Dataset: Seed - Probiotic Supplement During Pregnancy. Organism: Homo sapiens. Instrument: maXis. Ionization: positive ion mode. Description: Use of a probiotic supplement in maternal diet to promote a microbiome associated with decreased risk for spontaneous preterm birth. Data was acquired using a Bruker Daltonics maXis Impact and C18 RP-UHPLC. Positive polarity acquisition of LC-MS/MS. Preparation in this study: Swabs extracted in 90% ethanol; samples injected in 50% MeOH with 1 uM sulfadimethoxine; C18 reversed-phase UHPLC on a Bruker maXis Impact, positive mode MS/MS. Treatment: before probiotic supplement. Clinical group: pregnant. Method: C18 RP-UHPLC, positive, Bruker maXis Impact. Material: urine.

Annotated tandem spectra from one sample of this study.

add_spectrum(spectrum_id=1, precursor_mz=330.2287, z="1+", rt_sec=199, mz=[167.1073, 139.1127, 85.0291, 328.2117, 144.1030, 330.2284, 107.0855, 149.0968, 133.1018, 97.1019, 269.1373, 157.0502, 121.1010, 109.1027, 151.1129, 253.1456, 140.1137, 123.1159, 168.1114, 81.0702, 123.0822, 131.0872, 93.0701, 91.0538], intensity=[100, 75, 63, 37, 18, 17, 17, 15, 12, 8, 8, 8, 8, 7, 7, 7, 5, 5, 5, 4, 4, 4, 4, 3], ion=["C10H15O2+", "C9H15O+", "C4H5O2+", "", "C7H14NO2+", "precursor", "C8H11+", "C10H13O+", "C10H13+", "C7H13+", "", "C7H9O4+", "C9H13+", "", "C10H15O+", "C14H21O4+ (loss of C3H11NO)", "", "", "", "C6H9+", "", "", "", ""])
-> acylcarnitine; CAR 10:1;O; C17H31NO5; [M+H]+.

add_spectrum(spectrum_id=2, precursor_mz=245.0930, z="1+", rt_sec=206, mz=[170.0607, 115.0549, 142.0657, 171.0640], intensity=[100, 21, 19, 11], ion=["C11H8NO+ (loss of C2H5NO2)", "C9H7+", "C10H8N+", ""])
-> Likely formula C13H12N2O3 ([M+H]+, ion C13H13N2O3+). Class: Carboxylic acids and derivatives. (p = 1.00).
Possible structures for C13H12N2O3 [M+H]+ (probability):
Indolyl-3-acryloylglycine, O=C(O)CNC(=O)C=Cc1c[nH]c2ccccc12 0.30
2-[3-(1H-indol-2-yl)prop-2-enoylamino]acetic acid, O=C(O)CNC(=O)C=Cc1cc2ccccc2[nH]1 0.18
not listed 0.52

add_spectrum(spectrum_id=3, precursor_mz=479.1920, z="1+", rt_sec=206, mz=[107.0497, 267.1373, 133.0655, 159.0809, 301.1419, 147.0813, 207.1035, 249.1122, 173.0972, 121.0658, 268.1404, 302.1445, 135.0812, 141.0190, 108.0527, 211.0610, 160.0851, 203.1071, 307.1161, 231.1019, 165.0540, 161.0967, 134.0684, 203.0719, 149.0962, 148.0839, 145.0654, 189.0914, 285.1487, 113.0230], intensity=[100, 72, 56, 51, 50, 46, 23, 18, 15, 14, 12, 11, 10, 10, 9, 9, 9, 7, 6, 6, 5, 5, 5, 5, 5, 4, 4, 4, 3, 3], ion=["C7H7O+", "", "C9H9O+", "C11H11O+", "", "C10H11O+", "C12H15O3+", "C14H17O4+", "C12H13O+", "C8H9O+", "", "", "C9H11O+", "C6H5O4+", "", "C10H11O5+", "", "C13H15O2+", "", "C14H15O3+", "", "C11H13O+", "", "C12H11O3+", "C10H13O+", "", "C10H9O+", "", "", ""])
-> Likely formula C24H30O10 ([M+H]+, ion C24H31O10+). Class: Lignan glycosides. (p = 0.94).
Possible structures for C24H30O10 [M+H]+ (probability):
Enterodiol glucuronide, O=C(O)C1OC(Oc2cccc(CC(CO)C(CO)Cc3cccc(O)c3)c2)C(O)C(O)C1O 0.11
not listed 0.89

add_spectrum(spectrum_id=4, precursor_mz=271.1657, z="1+", rt_sec=210, mz=[130.0505, 84.0449, 85.0292, 147.0773, 125.0961, 129.0666, 97.1019, 83.0612, 131.0533, 101.0712, 142.1230, 83.0870], intensity=[100, 38, 18, 15, 9, 8, 6, 5, 4, 4, 4, 3], ion=["C5H8NO3+", "C4H6NO+", "C4H5O2+", "C5H11N2O3+", "C8H13O+", "C5H9N2O2+", "C7H13+", "C4H7N2+", "", "C4H9N2O+", "", ""])
-> Likely formula C13H22N2O4 ([M+H]+, ion C13H23N2O4+). Class: Carboxylic acids and derivatives. (p = 0.94)

add_spectrum(spectrum_id=5, precursor_mz=328.2125, z="1+", rt_sec=214, mz=[328.2136, 125.0963, 107.0856, 85.0289, 97.1014, 144.1024, 79.0556, 167.1071, 83.0501, 81.0698, 105.0705, 149.0965, 121.1018, 251.1273, 67.0550, 269.1373, 95.0861, 259.0833, 145.0635, 153.1294, 145.0474, 147.0781, 91.0517, 109.1038, 140.0695, 131.0863, 108.0886, 139.1208, 151.0398, 93.0713, 241.0768, 126.1005, 129.0786, 143.0887, 197.0813, 151.1138], intensity=[100, 74, 69, 39, 36, 32, 25, 25, 19, 18, 16, 15, 15, 13, 12, 11, 11, 10, 10, 10, 10, 10, 8, 8, 8, 8, 8, 8, 7, 7, 7, 7, 7, 6, 6, 6], ion=["precursor", "C8H13O+", "C8H11+", "C4H5O2+", "C7H13+", "C7H14NO2+", "C6H7+", "C10H15O2+", "C5H7O+", "C6H9+", "C8H9+", "C10H13O+", "C9H13+", "", "C5H7+", "", "C7H11+", "", "", "", "", "", "", "", "", "C10H11+", "", "", "C8H7O3+", "C7H9+", "", "", "", "", "C10H13O4+", ""])
-> CAR 10:2;O, C17H29NO5, [M+H]+; acylcarnitine by its class-specific fragments. Only the carbons, unsaturation and extra oxygens of the chain are known.

add_spectrum(spectrum_id=6, precursor_mz=286.2019, z="1+", rt_sec=215, mz=[85.0290, 286.2018, 227.1286, 144.1023, 97.1022, 151.0395, 125.0976, 86.0334, 228.1325], intensity=[100, 29, 21, 13, 12, 9, 8, 4, 3], ion=["C4H5O2+", "precursor", "C12H19O4+ (loss of C3H9N)", "C7H14NO2+", "C7H13+", "C8H7O3+", "C8H13O+", "", ""])
-> acylcarnitine; CAR 8:1; C15H27NO4; [M+H]+.

add_spectrum(spectrum_id=7, precursor_mz=458.2029, z="1+", rt_sec=226, mz=[151.0758, 247.1330, 152.0793, 141.0186, 265.1442, 175.0759, 229.1219, 248.1368], intensity=[100, 20, 11, 7, 5, 4, 4, 3], ion=["C9H11O2+", "C15H19O3+", "", "C6H5O4+", "C15H21O4+", "", "", ""])
-> Likely formula C21H28O10 ([M+NH4]+, ion C21H32NO10+). Class: Organooxygen compounds. (p = 1.00).
Possible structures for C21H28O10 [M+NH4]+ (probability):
gamma-CEHC glucuronide, Cc1c(OC2OC(C(=O)O)C(O)C(O)C2O)cc2c(c1C)OC(C)(CCC(=O)O)CC2 0.45
not listed 0.55

add_spectrum(spectrum_id=8, precursor_mz=374.2548, z="1+", rt_sec=227, mz=[374.2534, 135.1169, 153.1279, 147.1181, 372.2358, 171.1371, 297.1710, 95.0862, 107.0859, 81.0707, 109.1011, 111.0797, 133.0992, 85.0291, 179.1434, 195.1374, 193.1230, 149.0944, 144.1006, 123.1179, 79.0543, 97.0653, 161.1367, 213.0726, 97.1005, 169.1586, 221.1575, 113.0235, 127.1105, 167.1055, 165.1302, 67.0557, 93.0698, 295.1541, 149.0592], intensity=[100, 49, 21, 18, 17, 17, 16, 16, 15, 15, 13, 13, 12, 12, 12, 12, 11, 11, 9, 8, 8, 7, 7, 7, 7, 7, 6, 6, 6, 6, 6, 5, 5, 5, 5], ion=["precursor", "C10H15+", "C10H17O+", "C11H15+", "", "", "C16H25O5+ (loss of C3H11NO)", "C7H11+", "C8H11+", "C6H9+", "C8H13+", "", "", "C4H5O2+", "C12H19O+", "", "C12H17O2+", "", "", "C9H15+", "C6H7+", "C6H9O+", "", "", "", "C11H21O+", "", "C5H5O3+", "", "", "", "", "C7H9+", "", ""])
-> The ion is C19H36NO6+. (p = 0.98)

add_spectrum(spectrum_id=9, precursor_mz=328.2128, z="1+", rt_sec=227, mz=[109.1016, 127.1128, 85.0292, 144.1016, 125.0954, 110.1033, 145.0492, 271.1570, 133.1018, 81.0700, 107.0857, 67.0561, 162.1151], intensity=[100, 29, 25, 18, 10, 9, 8, 7, 5, 5, 4, 4, 3], ion=["C8H13+", "C8H15O+", "C4H5O2+", "", "", "", "", "", "C10H13+", "C6H9+", "", "", ""])
-> The ion is C17H30NO5+. (p = 0.93)

add_spectrum(spectrum_id=10, precursor_mz=330.2285, z="1+", rt_sec=230, mz=[109.1018, 330.2277, 127.1123, 85.0289, 110.1050, 144.1025, 67.0556, 271.1541, 141.1280], intensity=[100, 26, 23, 11, 8, 8, 7, 3, 3], ion=["C8H13+", "precursor", "C8H15O+", "C4H5O2+", "", "C7H14NO2+", "", "", ""])
-> The ion is C17H32NO5+. (p = 1.00)

add_spectrum(spectrum_id=11, precursor_mz=454.2080, z="1+", rt_sec=232, mz=[278.1759, 279.1779, 86.0972, 141.0190, 276.1590, 168.1385, 193.0873, 149.0604, 113.0245, 223.1716], intensity=[100, 19, 18, 6, 6, 6, 5, 4, 4, 4], ion=["C16H24NO3+", "", "C5H12N+", "C6H5O4+", "", "C10H18NO+", "C11H13O3+", "C9H9O2+", "C5H5O3+", ""])
-> Likely formula C22H31NO9 ([M+H]+, ion C22H32NO9+). Class: Organooxygen compounds. (p = 0.97).
Possible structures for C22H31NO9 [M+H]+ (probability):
O=C(O)C1OC(Oc2cc(CCCCC(=O)N3CCCCC3)ccc2O)C(O)C(O)C1O (in silico) 0.12
O=C(O)C1OC(Oc2ccc(CCCCC(=O)N3CCCCC3)cc2O)C(O)C(O)C1O (in silico) 0.10
not listed 0.78

add_spectrum(spectrum_id=12, precursor_mz=310.2023, z="1+", rt_sec=236, mz=[85.0290, 310.2014, 144.1029, 157.0501, 81.0706, 105.0701, 156.0779, 121.1015, 131.0857, 93.0703, 123.1177, 251.1284, 79.0545, 86.0318, 149.0968, 108.0453], intensity=[100, 15, 13, 12, 9, 7, 6, 6, 6, 5, 5, 5, 5, 4, 4, 3], ion=["C4H5O2+", "precursor", "C7H14NO2+", "C7H9O4+", "C6H9+", "C8H9+", "", "C9H13+", "C10H11+", "C7H9+", "C9H15+", "C14H19O4+ (loss of C3H9N)", "C6H7+", "", "", ""])
-> CAR 10:3, C17H27NO4, [M+H]+; acylcarnitine by its class-specific fragments.

add_spectrum(spectrum_id=13, precursor_mz=300.2178, z="1+", rt_sec=239, mz=[85.0291, 300.2174, 241.1443, 139.1124, 144.1024, 111.1173, 171.0658, 69.0705, 86.0328, 121.1018], intensity=[100, 23, 19, 19, 13, 9, 7, 5, 5, 4], ion=["C4H5O2+", "precursor", "C13H21O4+ (loss of C3H9N)", "C9H15O+", "C7H14NO2+", "C8H15+", "C8H11O4+", "C5H9+", "", ""])
-> Lipid: CAR 9:1 (C16H29NO4, [M+H]+). Double-bond position and branching are not determined.

add_spectrum(spectrum_id=14, precursor_mz=464.1925, z="1+", rt_sec=241, mz=[288.1606, 203.0713, 289.1639, 137.0607, 204.0742, 175.0760], intensity=[100, 83, 20, 13, 11, 4], ion=["C17H22NO3+", "C12H11O3+", "", "C8H9O2+", "", ""])
-> Likely formula C23H29NO9 ([M+H]+, ion C23H30NO9+). Class: Organooxygen compounds. (p = 0.97).
Possible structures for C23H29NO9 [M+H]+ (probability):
COc1cc(C=CC=CC(=O)N2CCCCC2)ccc1OC1OC(C(=O)O)C(O)C(O)C1O (in silico) 0.21
COc1ccc(C=CC=CC(=O)N2CCCCC2)cc1OC1OC(C(=O)O)C(O)C(O)C1O (in silico) 0.03
not listed 0.76

add_spectrum(spectrum_id=15, precursor_mz=464.1925, z="1+", rt_sec=242, mz=[203.0712, 288.1598, 289.1627, 137.0601, 204.0744, 175.0755, 112.0755], intensity=[100, 96, 20, 17, 15, 5, 3], ion=["C12H11O3+", "C17H22NO3+", "", "C8H9O2+", "", "C11H11O2+", ""])
-> Likely formula C23H29NO9 ([M+H]+, ion C23H30NO9+). Class: Organooxygen compounds. (p = 0.97).
Possible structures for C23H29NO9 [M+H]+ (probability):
COc1cc(C=CC=CC(=O)N2CCCCC2)ccc1OC1OC(C(=O)O)C(O)C(O)C1O (in silico) 0.21
COc1ccc(C=CC=CC(=O)N2CCCCC2)cc1OC1OC(C(=O)O)C(O)C(O)C1O (in silico) 0.03
not listed 0.76

add_spectrum(spectrum_id=16, precursor_mz=354.1018, z="1+", rt_sec=244, mz=[189.0553, 274.1446, 161.0605, 123.0445, 190.0586, 147.0458, 152.1077, 275.1501, 171.0449, 151.0996, 115.0546, 143.0496, 112.0764, 133.0649, 162.0645, 137.0854, 85.0301, 144.0571], intensity=[100, 67, 17, 12, 12, 12, 12, 10, 10, 9, 9, 8, 6, 6, 5, 4, 4, 3], ion=["C11H9O3+", "C16H20NO3+ (loss of SO3)", "C10H9O2+", "C7H7O2+", "", "", "C9H14NO+", "", "C11H7O2+", "", "C9H7+", "C10H7O+", "C6H10NO+", "C9H9O+", "", "", "", ""])
-> Likely formula C16H19NO6S ([M+H]+, ion C16H20NO6S+). (p = 0.99).
Possible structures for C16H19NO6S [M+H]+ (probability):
O=C(C=CC=Cc1ccc(O)c(OS(=O)(=O)O)c1)N1CCCCC1 (in silico) 0.08
O=C(C=CC=Cc1ccc(OS(=O)(=O)O)c(O)c1)N1CCCCC1 (in silico) 0.07
not listed 0.85

add_spectrum(spectrum_id=17, precursor_mz=466.3171, z="1+", rt_sec=254, mz=[412.2846, 337.2531, 183.0295, 287.0922, 319.2426, 227.1439, 209.1334, 288.0951, 338.2562, 413.2879, 211.1491, 199.1489, 159.1167, 213.1631, 168.0069, 185.1326, 184.0316, 320.2448, 161.1326, 227.1794, 229.1581, 145.1019, 158.0811, 430.2947, 105.0709, 355.2657, 171.1176, 237.1656, 157.1016, 147.1188, 263.1786, 293.2272, 225.1646, 93.0712, 131.0862, 431.2984], intensity=[100, 84, 80, 79, 51, 44, 39, 36, 32, 28, 25, 25, 23, 21, 20, 20, 19, 18, 16, 15, 14, 14, 14, 13, 13, 11, 11, 10, 10, 10, 10, 9, 9, 9, 9, 9], ion=["", "C24H33O+", "", "", "C24H31+", "C16H19O+", "C16H17+", "", "", "", "C16H19+", "C15H19+", "C12H15+", "", "", "C14H17+", "", "", "C12H17+", "C17H23+", "", "C11H13+", "C7H12NO3+", "", "C8H9+", "", "C13H15+", "C18H21+", "C12H13+", "", "", "", "C17H21+", "", "C10H11+", ""])
-> Formula C26H43NO6, ion [M+H]+. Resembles glycocholic acid (CC(CCC(=O)NCC(=O)O)C1CCC2C3C(O)CC4CC(O)CCC4(C)C3CC(O)C12C) but not peak for peak; possibly an isomer. Could also be glycohyocholic acid (CC(CCC(=O)NCC(=O)O)C1CCC2C3C(O)C(O)C4CC(O)CCC4(C)C3CCC12C). Belongs to Lipids and lipid-like molecules > Steroids and steroid derivatives.

add_spectrum(spectrum_id=18, precursor_mz=312.2178, z="1+", rt_sec=254, mz=[85.0293, 109.1018, 312.2177, 144.1024, 253.1444, 151.1131, 67.0545, 133.1008, 110.1058, 81.0702, 157.0518, 123.1185, 107.0845, 86.0330, 93.0738], intensity=[100, 36, 32, 24, 14, 7, 6, 5, 5, 5, 4, 4, 3, 3, 3], ion=["C4H5O2+", "C8H13+", "precursor", "C7H14NO2+", "C14H21O4+ (loss of C3H9N)", "C10H15O+", "C5H7+", "", "", "C6H9+", "", "", "", "", ""])
-> Fragments are those of a acylcarnitine. Mass fits CAR 10:2, C17H29NO4, as [M+H]+.
